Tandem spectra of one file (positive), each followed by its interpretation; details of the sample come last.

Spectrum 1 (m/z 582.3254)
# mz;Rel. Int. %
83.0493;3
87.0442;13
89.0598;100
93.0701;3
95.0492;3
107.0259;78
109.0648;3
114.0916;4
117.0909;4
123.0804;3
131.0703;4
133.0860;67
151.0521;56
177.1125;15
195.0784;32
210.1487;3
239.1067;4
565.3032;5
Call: Ion C24H53ClNO12+, likely [M+NH4]+ of C24H49ClO12; structure open. Eluted at 5.8 min.
Peaks:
- 87.0442: C4H7O2+
- 89.0598: C4H9O2+
- 107.0259: C4H8ClO+
- 131.0703: C6H11O3+
- 133.0860: C6H13O3+
- 151.0521: C6H12ClO2+
- 177.1125: C8H17O4+
- 195.0784: C8H16ClO3+
- 239.1067: C16H15O2+
Chance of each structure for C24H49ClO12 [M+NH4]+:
- OCCOCCOCCOCCOCCOCCOCCOCCOCCOCCOCCOCCCl, p=47%
- not listed, p=53%

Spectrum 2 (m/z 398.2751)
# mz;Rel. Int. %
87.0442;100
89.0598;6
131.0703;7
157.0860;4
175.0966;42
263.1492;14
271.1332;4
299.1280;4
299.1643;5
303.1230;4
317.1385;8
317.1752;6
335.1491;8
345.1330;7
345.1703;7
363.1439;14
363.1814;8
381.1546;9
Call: Ion C18H40NO8+, likely [M+NH4]+ of C18H36O8; structure open. Eluted at 5.9 min.
Peaks:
- 87.0442: C4H7O2+
- 89.0598: C4H9O2+
- 131.0703: C6H11O3+
- 175.0966: C8H15O4+

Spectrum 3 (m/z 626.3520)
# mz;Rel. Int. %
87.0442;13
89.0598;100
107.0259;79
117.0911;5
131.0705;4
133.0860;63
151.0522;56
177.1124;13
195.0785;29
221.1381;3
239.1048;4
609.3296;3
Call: Ion C26H57ClNO13+, likely [M+NH4]+ of C26H53ClO13; structure open. Eluted at 5.9 min.
Peaks:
- 87.0442: C4H7O2+
- 89.0598: C4H9O2+
- 107.0259: C4H8ClO+
- 117.0911: C6H13O2+
- 133.0860: C6H13O3+
- 151.0522: C6H12ClO2+
- 177.1124: C8H17O4+
- 195.0785: C8H16ClO3+
Chance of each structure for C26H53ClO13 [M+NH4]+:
- OCCOCCOCCOCCOCCOCCOCCOCCOCCOCCOCCOCCOCCCl, p=43%
- not listed, p=57%

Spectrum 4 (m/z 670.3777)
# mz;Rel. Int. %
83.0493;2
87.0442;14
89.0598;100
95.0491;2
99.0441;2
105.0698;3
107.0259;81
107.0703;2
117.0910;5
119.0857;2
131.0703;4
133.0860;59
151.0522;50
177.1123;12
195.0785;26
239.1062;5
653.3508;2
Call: Ion C28H61ClNO14+, likely [M+NH4]+ of C28H57ClO14; structure open. Eluted at 6.1 min.
Peaks:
- 87.0442: C4H7O2+
- 89.0598: C4H9O2+
- 107.0259: C4H8ClO+
- 117.0910: C6H13O2+
- 133.0860: C6H13O3+
- 151.0522: C6H12ClO2+
- 177.1123: C8H17O4+
- 195.0785: C8H16ClO3+
- 239.1062: C16H15O2+
Chance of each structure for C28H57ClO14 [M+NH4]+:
- OCCOCCOCCOCCOCCOCCOCCOCCOCCOCCOCCOCCOCCOCCCl, p=47%
- not listed, p=53%

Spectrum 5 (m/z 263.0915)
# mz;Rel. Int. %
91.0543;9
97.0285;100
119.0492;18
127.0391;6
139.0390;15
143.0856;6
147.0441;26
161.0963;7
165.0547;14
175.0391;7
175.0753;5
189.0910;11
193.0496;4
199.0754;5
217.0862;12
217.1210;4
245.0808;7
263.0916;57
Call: Ion formula C14H15O5+; adduct and structure open. Eluted at 6.5 min.
Peaks:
- 91.0543: C7H7+
- 97.0285: C5H5O2+
- 119.0492: C8H7O+
- 127.0391: C6H7O3+
- 139.0390: C7H7O3+
- 143.0856: C11H11+
- 147.0441: C9H7O2+
- 161.0963: C11H13O+
- 165.0547: C9H9O3+
- 175.0391: C10H7O3+
- 175.0753: C11H11O2+
- 189.0910: C12H13O2+
- 199.0754: C13H11O2+
- 217.0862: C13H13O3+
- 245.0808: C14H13O4+
- 263.0916: C14H15O5+ (precursor)

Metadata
Source given for the study: environmental samples
MS platform: Q Exactive
Study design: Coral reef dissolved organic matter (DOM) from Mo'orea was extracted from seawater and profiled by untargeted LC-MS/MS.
Method: Q Exactive LC-MS/MS, PPL extract
Material: seawater DOM (PPL extract)
Setting: coral reef, Mo'orea
Title: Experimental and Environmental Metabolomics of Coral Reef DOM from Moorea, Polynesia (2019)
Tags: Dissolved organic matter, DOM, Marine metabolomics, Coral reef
